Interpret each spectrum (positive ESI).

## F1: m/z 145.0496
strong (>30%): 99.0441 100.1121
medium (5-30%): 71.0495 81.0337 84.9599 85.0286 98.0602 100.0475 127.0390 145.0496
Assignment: Composition C6H9O4+; not identified further. Elutes at 3 s.
Peak assignments: 71.0495 C4H7O+ (C2H2O3 lost) | 81.0337 C5H5O+ (CH2O2 + H2O lost) | 85.0286 C4H5O2+ (C2H4O2 lost) | 99.0441 C5H7O2+ (CH2O2 lost) | 127.0390 C6H7O3+ (H2O lost) | 145.0496 precursor

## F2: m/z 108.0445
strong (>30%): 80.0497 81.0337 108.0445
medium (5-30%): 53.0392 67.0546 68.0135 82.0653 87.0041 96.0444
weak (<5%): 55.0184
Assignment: Composition C6H6NO+; not identified further. Elutes at 4 s.
Possible structures (probability): 3-amino-4-hydroxycyclohexa-2,5-dien-1-one, NC1=CC(=O)C=CC1O as [M+H-H2O]+: 0.18 | Pyridine-3-carbaldehyde, O=Cc1cccnc1 as [M+H]+: 0.05 | not listed: 0.77
Peak assignments: 53.0392 C4H5+ (C2HNO lost) | 55.0184 C3H3O+ (C3H3N lost) | 68.0135 C3H2NO+ (C3H4 lost) | 80.0497 C5H6N+ (CO lost) | 81.0337 C5H5O+ (HCN lost) | 108.0445 precursor

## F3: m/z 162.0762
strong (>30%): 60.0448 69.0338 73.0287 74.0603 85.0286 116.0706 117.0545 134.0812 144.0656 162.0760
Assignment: Composition C6H12NO4+; not identified further. Elutes at 5 s.
Peak assignments: 60.0448 C2H6NO+ | 69.0338 C4H5O+ (C2H7NO3 lost) | 73.0287 C3H5O2+ (C3H7NO2 lost) | 74.0603 C3H8NO+ (C3H4O3 lost) | 85.0286 C4H5O2+ (C2H7NO2 lost) | 116.0706 C5H10NO2+ (CH2O2 lost) | 117.0545 C5H9O3+ (CH3NO lost) | 134.0812 C5H12NO3+ (CO lost) | 144.0656 C6H10NO3+ (H2O lost) | 162.0760 precursor

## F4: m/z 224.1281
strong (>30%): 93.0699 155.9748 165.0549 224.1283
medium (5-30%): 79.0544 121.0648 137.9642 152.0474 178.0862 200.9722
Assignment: Composition C12H18NO3+; not identified further. Elutes at 5 s.
Peak assignments: 79.0544 C6H7+ | 93.0699 C7H9+ | 121.0648 C8H9O+ | 152.0474 C8H8O3+• | 165.0549 C9H9O3+ (C3H9N lost) | 178.0862 C10H12NO2+ (C2H6O lost) | 224.1283 precursor

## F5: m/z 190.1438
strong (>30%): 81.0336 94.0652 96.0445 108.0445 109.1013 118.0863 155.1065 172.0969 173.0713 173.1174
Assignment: Composition C9H20NO3+; not identified further. Elutes at 7 s.
Peak assignments: 81.0336 C5H5O+ | 109.1013 C8H13+ (CH7NO3 lost) | 155.1065 C9H15O2+ (H2O + NH3 lost) | 173.1174 C9H17O3+ (NH3 lost)

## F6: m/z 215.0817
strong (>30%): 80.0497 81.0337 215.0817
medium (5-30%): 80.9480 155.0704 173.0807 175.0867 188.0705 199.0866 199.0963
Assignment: Composition C12H11N2O2+; not identified further. Elutes at 8 s.
Peak assignments: 80.0497 C5H6N+ | 81.0337 C5H5O+ | 188.0705 C11H10NO2+ (HCN lost) | 215.0817 precursor

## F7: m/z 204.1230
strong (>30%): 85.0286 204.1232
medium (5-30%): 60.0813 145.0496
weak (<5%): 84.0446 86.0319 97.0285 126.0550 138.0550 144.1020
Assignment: C9H18NO4, seen as [M]+. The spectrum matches Acetylcarnitine, CC(=O)OC(CC(=O)O)C[N+](C)(C)C (MSI level 2). Class: Fatty Acyls. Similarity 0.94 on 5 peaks. Elutes at 15 s.
Peak assignments: 60.0813 C3H10N+ protonated trimethylamine | 85.0286 C4H5O2+ acylcarnitine marker | 144.1020 C7H14NO2+ (C2H4O2 lost) | 145.0496 C6H9O4+ (C3H9N lost) | 204.1232 precursor

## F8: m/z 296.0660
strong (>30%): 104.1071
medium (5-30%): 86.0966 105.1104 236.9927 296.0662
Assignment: [M+K]+ of C8H20NO6P: Glycero-3-phosphocholine, C[N+](C)(C)CCOP(=O)([O-])OCC(O)CO. Likely class: Glycerophospholipids. Elutes at 15 s.
Possible structures for C8H20NO6P [M+K]+ (probability): Glycero-3-phosphocholine, C[N+](C)(C)CCOP(=O)([O-])OCC(O)CO: 0.95 | not listed: 0.05
Peak assignments: 86.0966 C5H12N+ | 104.1071 C5H14NO+ choline | 236.9927 C5H11KO6P+ (C3H9N lost) | 296.0662 precursor

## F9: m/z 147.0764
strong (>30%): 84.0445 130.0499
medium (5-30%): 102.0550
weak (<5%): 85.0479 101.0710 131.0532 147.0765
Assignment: [M+H]+, C5H10N2O3, N=C(O)CCC(N)C(=O)O, Glutamine [level 2]. Belongs to Carboxylic acids and derivatives. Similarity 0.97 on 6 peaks. Elutes at 15 s.
Peak assignments: 84.0445 C4H6NO+ (CH5NO2 lost) | 101.0710 C4H9N2O+ (CH2O2 lost) | 102.0550 C4H8NO2+ (CH3NO lost) | 130.0499 C5H8NO3+ (NH3 lost) | 147.0765 precursor

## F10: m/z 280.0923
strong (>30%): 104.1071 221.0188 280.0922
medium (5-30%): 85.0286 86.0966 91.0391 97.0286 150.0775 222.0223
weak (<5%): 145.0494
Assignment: [M+Na]+ of C8H20NO6P: Glycero-3-phosphocholine, C[N+](C)(C)CCOP(=O)([O-])OCC(O)CO. Elutes at 17 s.
Possible structures for C8H20NO6P [M+Na]+ (probability): Glycero-3-phosphocholine, C[N+](C)(C)CCOP(=O)([O-])OCC(O)CO: 0.94 | not listed: 0.06
Peak assignments: 85.0286 C4H5O2+ | 86.0966 C5H12N+ | 91.0391 C3H7O3+ | 97.0286 C5H5O2+ | 104.1071 C5H14NO+ choline | 221.0188 C5H11NaO6P+ (C3H9N lost) | 280.0922 precursor

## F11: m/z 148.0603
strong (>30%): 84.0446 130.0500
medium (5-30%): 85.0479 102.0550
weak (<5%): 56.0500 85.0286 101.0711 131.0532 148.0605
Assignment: Level 2: glutamic acid | C5H9NO4 | [M+H]+ | NC(CCC(=O)O)C(=O)O A positional isomer or stereoisomer could give the same spectrum. Belongs to Organic acids and derivatives > Carboxylic acids and derivatives. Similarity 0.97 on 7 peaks. Elutes at 19 s.
Peak assignments: 56.0500 C3H6N+ (C2H4O4 lost) | 84.0446 C4H6NO+ (CH2O2 + H2O lost) | 85.0286 C4H5O2+ (CH5NO2 lost) | 102.0550 C4H8NO2+ (CH2O2 lost) | 130.0500 C5H8NO3+ (H2O lost) | 148.0605 precursor

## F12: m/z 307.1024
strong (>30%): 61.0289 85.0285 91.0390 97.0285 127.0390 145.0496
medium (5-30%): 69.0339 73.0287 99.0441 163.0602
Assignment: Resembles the [M+H-H2O]+ spectrum of Melibiose (OCC1OC(OCC2OC(O)C(O)C(O)C2O)C(O)C(O)C1O, m/z 325.1129); the precursor differs by -H2O. 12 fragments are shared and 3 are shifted. Ion formula C12H19O9+. The link is tentative. Elutes at 20 s.
Peak assignments: 61.0289 C2H5O2+ | 69.0339 C4H5O+ | 73.0287 C3H5O2+ | 85.0285 C4H5O2+ | 91.0390 C3H7O3+ | 97.0285 C5H5O2+ | 99.0441 C5H7O2+ | 127.0390 C6H7O3+ | 145.0496 C6H9O4+ | 163.0602 C6H11O5+

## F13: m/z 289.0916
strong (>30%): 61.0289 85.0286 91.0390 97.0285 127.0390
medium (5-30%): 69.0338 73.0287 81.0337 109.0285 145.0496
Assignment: Composition C12H17O8+; not identified further. Elutes at 21 s.
Peak assignments: 61.0289 C2H5O2+ | 69.0338 C4H5O+ | 73.0287 C3H5O2+ | 81.0337 C5H5O+ | 85.0286 C4H5O2+ | 91.0390 C3H7O3+ | 97.0285 C5H5O2+ | 109.0285 C6H5O2+ | 127.0390 C6H7O3+ | 145.0496 C6H9O4+

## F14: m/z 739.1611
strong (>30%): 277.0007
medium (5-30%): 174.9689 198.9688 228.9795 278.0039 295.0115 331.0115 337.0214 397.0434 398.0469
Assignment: No confident match or formula. Elutes at 22 s.

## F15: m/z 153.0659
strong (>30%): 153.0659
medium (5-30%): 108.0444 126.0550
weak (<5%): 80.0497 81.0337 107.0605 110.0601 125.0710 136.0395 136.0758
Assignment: Composition C7H9N2O2+; not identified further. Elutes at 22 s.
Peak assignments: 80.0497 C5H6N+ (C2H3NO2 lost) | 81.0337 C5H5O+ (C2H4N2O lost) | 107.0605 C6H7N2+ (CH2O2 lost) | 108.0444 C6H6NO+ (CH3NO lost) | 110.0601 C6H8NO+ (HNCO lost) | 125.0710 C6H9N2O+ (CO lost) | 126.0550 C6H8NO2+ (HCN lost) | 136.0395 C7H6NO2+ (NH3 lost) | 153.0659 precursor

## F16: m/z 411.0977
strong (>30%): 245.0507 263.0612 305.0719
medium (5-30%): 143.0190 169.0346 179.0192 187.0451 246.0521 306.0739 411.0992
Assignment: Not annotated. Elutes at 24 s.

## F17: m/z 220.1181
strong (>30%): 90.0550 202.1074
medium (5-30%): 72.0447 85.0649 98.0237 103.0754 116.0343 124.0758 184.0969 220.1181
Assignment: pantothenic acid, C9H17NO5, [M+H]+, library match (level 2). SMILES CC(C)(CO)C(O)C(=O)NCCC(=O)O Stereochemistry is not determined. (Organic oxygen compounds > Organooxygen compounds). Elutes at 28 s.
Peak assignments: 72.0447 C3H6NO+ | 85.0649 C5H9O+ | 90.0550 C3H8NO2+ | 98.0237 C4H4NO2+ | 103.0754 C5H11O2+ | 116.0343 C4H6NO3+ | 124.0758 C7H10NO+ (C2H8O4 lost) | 184.0969 C9H14NO3+ (2 H2O lost) | 202.1074 C9H16NO4+ (H2O lost) | 220.1181 precursor

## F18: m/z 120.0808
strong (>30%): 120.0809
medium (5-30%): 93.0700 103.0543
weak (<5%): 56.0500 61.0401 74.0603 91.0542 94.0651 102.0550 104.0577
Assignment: Composition C8H10N+; not identified further. Elutes at 29 s.
Peak assignments: 56.0500 C3H6N+ (C5H4 lost) | 91.0542 C7H7+ (CH3N lost) | 93.0700 C7H9+ (HCN lost) | 103.0543 C8H7+ (NH3 lost) | 120.0809 precursor

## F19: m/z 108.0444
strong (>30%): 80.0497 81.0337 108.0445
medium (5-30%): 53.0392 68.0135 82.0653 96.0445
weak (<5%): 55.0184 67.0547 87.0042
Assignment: Composition C6H6NO+; not identified further. Elutes at 29 s.
Possible structures (probability): 3-amino-4-hydroxycyclohexa-2,5-dien-1-one, NC1=CC(=O)C=CC1O as [M+H-H2O]+: 0.18 | Pyridine-3-carbaldehyde, O=Cc1cccnc1 as [M+H]+: 0.05 | not listed: 0.77
Peak assignments: 53.0392 C4H5+ (C2HNO lost) | 55.0184 C3H3O+ (C3H3N lost) | 68.0135 C3H2NO+ (C3H4 lost) | 80.0497 C5H6N+ (CO lost) | 81.0337 C5H5O+ (HCN lost) | 108.0445 precursor

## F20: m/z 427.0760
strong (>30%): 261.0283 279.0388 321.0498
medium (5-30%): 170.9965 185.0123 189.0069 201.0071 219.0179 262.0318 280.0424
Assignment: Unassigned. Elutes at 31 s.

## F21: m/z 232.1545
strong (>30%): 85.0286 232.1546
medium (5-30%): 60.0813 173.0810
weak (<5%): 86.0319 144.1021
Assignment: Lipid CAR 4:0 (C11H21NO4, [M+H]+), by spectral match. Branching and the place of the chain on the backbone are not determined. Compound class: acylcarnitine. Elutes at 37 s.
Peak assignments: 60.0813 C3H10N+ | 85.0286 C4H5O2+ | 144.1021 C7H14NO2+ (C4H8O2 lost) | 173.0810 C8H13O4+ (C3H9N lost) | 232.1546 precursor

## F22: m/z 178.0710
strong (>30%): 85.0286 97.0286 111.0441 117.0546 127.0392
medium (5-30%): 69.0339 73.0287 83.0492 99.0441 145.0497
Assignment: Composition C6H12NO5+; not identified further. Elutes at 37 s.
Possible structures for C6H13NO6 [M+H-H2O]+ (probability): 2-aminooxy-6-(hydroxymethyl)oxane-3,4,5-triol, NOC1OC(CO)C(O)C(O)C1O: 0.27 | 4-aminooxy-6-(hydroxymethyl)oxane-2,3,5-triol, NOC1C(O)C(O)OC(CO)C1O: 0.05 | 6-(aminooxymethyl)oxane-2,3,4,5-tetrol, NOCC1OC(O)C(O)C(O)C1O: 0.04 | not listed: 0.64
Peak assignments: 69.0339 C4H5O+ | 73.0287 C3H5O2+ | 83.0492 C5H7O+ (CH5NO4 lost) | 85.0286 C4H5O2+ (C2H7NO3 lost) | 97.0286 C5H5O2+ (CH7NO3 lost) | 99.0441 C5H7O2+ (CH5NO3 lost) | 117.0546 C5H9O3+ (CH3NO2 lost)

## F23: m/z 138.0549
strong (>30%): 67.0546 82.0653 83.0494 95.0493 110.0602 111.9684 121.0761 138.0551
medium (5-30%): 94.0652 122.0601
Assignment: Composition C7H8NO2+; not identified further. Elutes at 40 s.
Peak assignments: 67.0546 C5H7+ (C2HNO2 lost) | 82.0653 C5H8N+ (C2O2 lost) | 83.0494 C5H7O+ (C2HNO lost) | 94.0652 C6H8N+ (CO2 lost) | 95.0493 C6H7O+ (HNCO lost) | 110.0602 C6H8NO+ (CO lost) | 138.0551 precursor

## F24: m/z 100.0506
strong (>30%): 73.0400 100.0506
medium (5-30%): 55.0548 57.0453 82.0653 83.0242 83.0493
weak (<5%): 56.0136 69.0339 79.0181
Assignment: Likely formula C3H5N3O ([M+H]+, ion C3H6N3O+). Elutes at 40 s.
Possible structures for C3H5N3O [M+H]+ (probability): cyanomethylurea, N#CCNC(N)=O: 0.13 | 5-amino-1H-imidazol-4-ol, Nc1[nH]cnc1O: 0.07 | N=C1OC(=N)C1N (in silico): 0.06 | 4-amino-1,3-dihydroimidazol-2-one, Nc1c[nH]c(=O)[nH]1: 0.05 | 2,5-dihydro-1H-1,3,5-triazin-6-one, O=C1NC=NCN1: 0.05 | not listed: 0.64
Peak assignments: 56.0136 C2H2NO+ (CH4N2 lost) | 57.0453 C2H5N2+ (HNCO lost) | 73.0400 C2H5N2O+ (HCN lost) | 83.0242 C3H3N2O+ (NH3 lost) | 100.0506 precursor

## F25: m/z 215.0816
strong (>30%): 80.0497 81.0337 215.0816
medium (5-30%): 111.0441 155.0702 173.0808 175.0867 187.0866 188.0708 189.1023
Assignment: Composition C12H11N2O2+; not identified further. Elutes at 40 s.
Peak assignments: 80.0497 C5H6N+ | 81.0337 C5H5O+ | 111.0441 C6H7O2+ | 187.0866 C11H11N2O+ (CO lost) | 188.0708 C11H10NO2+ (HCN lost) | 215.0816 precursor

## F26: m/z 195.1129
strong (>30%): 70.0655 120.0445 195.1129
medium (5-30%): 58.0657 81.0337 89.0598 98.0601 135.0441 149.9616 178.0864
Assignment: Composition C10H15N2O2+; not identified further. Elutes at 41 s.
Peak assignments: 58.0657 C3H8N+ | 70.0655 C4H8N+ | 81.0337 C5H5O+ | 98.0601 C5H8NO+ (C5H7NO lost) | 120.0445 C7H6NO+ (C3H9NO lost) | 135.0441 C8H7O2+ (C2H8N2 lost) | 178.0864 C10H12NO2+ (NH3 lost) | 195.1129 precursor

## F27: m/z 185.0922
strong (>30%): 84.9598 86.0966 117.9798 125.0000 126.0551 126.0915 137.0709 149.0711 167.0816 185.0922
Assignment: Composition C8H13N2O3+; not identified further. Elutes at 43 s.
Possible structures for C8H12N2O3 [M+H]+ (probability): 4-pyrazin-2-ylbutane-1,2,3-triol, OCC(O)C(O)Cc1cnccn1: 0.11 | 3-[3-(hydroxymethyl)pyrazin-2-yl]propane-1,2-diol, OCc1nccnc1CC(O)CO: 0.04 | not listed: 0.85
Peak assignments: 86.0966 C5H12N+ (C3HNO3 lost) | 126.0551 C6H8NO2+ (C2H5NO lost) | 126.0915 C7H12NO+ (CHNO2 lost) | 137.0709 C7H9N2O+ (CH4O2 lost) | 149.0711 C8H9N2O+ (2 H2O lost) | 167.0816 C8H11N2O2+ (H2O lost) | 185.0922 precursor

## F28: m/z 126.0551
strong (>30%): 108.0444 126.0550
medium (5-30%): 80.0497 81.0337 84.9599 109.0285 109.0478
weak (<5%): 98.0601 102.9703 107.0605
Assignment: Likely formula C6H7NO2 ([M+H]+, ion C6H8NO2+). Likely class: Phenols. Elutes at 47 s.
Possible structures for C6H7NO2 [M+H]+ (probability): 4-aminobenzene-1,3-diol, Nc1ccc(O)cc1O: 0.06 | 4-Aminocatechol, Nc1ccc(O)c(O)c1: 0.06 | 3-aminobenzene-1,2-diol, Nc1cccc(O)c1O: 0.06 | 2-aminobenzene-1,3-diol, Nc1c(O)cccc1O: 0.05 | aminohydroquinone, Nc1cc(O)ccc1O: 0.04 | not listed: 0.73
Peak assignments: 80.0497 C5H6N+ (CH2O2 lost) | 81.0337 C5H5O+ (CH3NO lost) | 108.0444 C6H6NO+ (H2O lost) | 109.0285 C6H5O2+ (NH3 lost) | 126.0550 precursor

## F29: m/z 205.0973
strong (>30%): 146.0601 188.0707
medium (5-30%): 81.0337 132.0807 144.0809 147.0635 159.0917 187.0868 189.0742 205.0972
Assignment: Level 3: C11H12N2O2 | [M+H]+ | Tryptophan or isomer | NC(Cc1c[nH]c2ccccc12)C(=O)O Alternative with the same formula: O=C(O)CNCc1c[nH]c2ccccc12. (Organoheterocyclic compounds > Indoles and derivatives). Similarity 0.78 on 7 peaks. Elutes at 52 s.
Peak assignments: 132.0807 C9H10N+ (C2H3NO2 lost) | 144.0809 C10H10N+ (CH3NO2 lost) | 146.0601 C9H8NO+ (C2H5NO lost) | 159.0917 C10H11N2+ (CH2O2 lost) | 188.0707 C11H10NO2+ (NH3 lost) | 205.0972 precursor

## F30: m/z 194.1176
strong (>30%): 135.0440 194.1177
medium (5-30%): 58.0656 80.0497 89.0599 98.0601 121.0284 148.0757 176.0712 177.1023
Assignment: Composition C11H16NO2+; not identified further. Elutes at 53 s.
Possible structures (probability): (3-carboxyphenyl)methyl-trimethylazanium, C[N+](C)(C)Cc1cccc(C(=O)O)c1 as [M]+: 0.21 | (4-carboxyphenyl)methyl-trimethylazanium, C[N+](C)(C)Cc1ccc(C(=O)O)cc1 as [M]+: 0.15 | 1,3-Benzodioxolylbutanamine, CCC(N)Cc1ccc2c(c1)OCO2 as [M+H]+: 0.08 | C[N+](C)(C)Cc1ccc2c(c1)OCO2 as [M]+ (in silico): 0.03 | not listed: 0.53
Peak assignments: 58.0656 C3H8N+ | 80.0497 C5H6N+ | 98.0601 C5H8NO+ (C6H8O lost) | 121.0284 C7H5O2+ (C4H11N lost) | 135.0440 C8H7O2+ (C3H9N lost) | 148.0757 C9H10NO+ (C2H6O lost) | 194.1177 precursor

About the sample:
Sample origin: Homo sapiens
Acquired on: Q Exactive
Run details: material: human milk
